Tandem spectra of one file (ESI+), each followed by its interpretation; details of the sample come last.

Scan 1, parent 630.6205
(250.2544, 12) "C17H32N+",(252.2701, 6) "C17H34N+",(262.2545, 100) "C18H32N+",(264.2700, 47) "C18H34N+",(280.2650, 21) "C18H34NO+",(282.2806, 10) "C18H36NO+"
Result: ceramide; Cer 42:2;O2; C42H81NO3; [M+H-H2O]+. It comes off at 24.7 min.

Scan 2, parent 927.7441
(103.0833, 5),(265.2538, 1) "C18H33O+",(351.2309, 7) "C22H32NaO2+",(577.5215, 13) "C37H69O4+",(599.5037, 11) "C37H68NaO4+",(623.5062, 5) "C41H67O4+",(645.4880, 11) "C41H66NaO4+",(649.5220, 6) "C43H69O4+",(671.5038, 14) "C43H68NaO4+",(927.7452, 100) "C59H100NaO6+ (precursor)"
Result: Best ion formula, uncertain: C59H100NaO6+. It comes off at 27.5 min.

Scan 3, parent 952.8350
(313.1785, 5),(605.5545, 41) "C39H73O4+",(625.5490, 6),(631.5897, 10) "C38H79O6+",(651.5641, 32),(653.5610, 32),(679.6609, 7) "C44H87O4+",(917.7893, 5),(934.9374, 7),(935.8316, 100) "C61H109NO5+•"
Result: Ion formula C61H110NO6+; adduct and structure open. It comes off at 28.1 min.

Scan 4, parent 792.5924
(184.0748, 100) "C5H15NO4P+",(607.6247, 14),(651.6229, 61)
Result: Lipid: PC O-38:6 (C46H82NO7P, [M+H]+). It comes off at 19.7 min.

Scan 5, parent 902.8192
(575.4720, 4),(577.5551, 12),(601.5644, 27),(603.5594, 100) "C36H75O6+",(605.5972, 20),(629.5963, 15),(867.8158, 5),(885.8306, 40)
Result: Ion formula C57H108NO6+; adduct and structure open. It comes off at 28.3 min.

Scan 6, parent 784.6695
(95.0860, 9) "C7H11+",(146.9828, 7),(184.0740, 18),(252.2708, 9),(264.2697, 100) "C18H34N+",(282.2806, 13) "C18H36NO+",(391.3210, 14) "C25H43O3+",(392.3271, 47),(393.3321, 29),(725.5462, 8)
Result: Level 3: HexCer 18:1;O2/22:0 | C46H89NO8 | [M+H]+. Double-bond positions are not determined. It comes off at 23.7 min.

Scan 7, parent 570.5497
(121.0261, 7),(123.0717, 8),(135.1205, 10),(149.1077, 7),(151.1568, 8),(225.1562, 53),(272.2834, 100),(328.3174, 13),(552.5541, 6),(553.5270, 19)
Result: Unassigned. It comes off at 16.7 min.

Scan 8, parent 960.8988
(577.5200, 72) "C37H69O4+",(603.4825, 17),(605.5601, 28),(633.6476, 15),(659.5878, 35) "C42H77NO4+•",(661.6168, 100) "C43H81O4+",(687.6512, 73) "C42H87O6+",(689.6376, 9),(925.6965, 19),(943.7833, 64)
Result: Ion formula C61H118NO6+; adduct and structure open. It comes off at 29.5 min.

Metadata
Organism or sample type: Homo sapiens
Instrument: LTQ Orbitrap Velos
Run details: strain: HEK293T; treatment: viral protein S plasmid; time: 48 h; material: cells
Data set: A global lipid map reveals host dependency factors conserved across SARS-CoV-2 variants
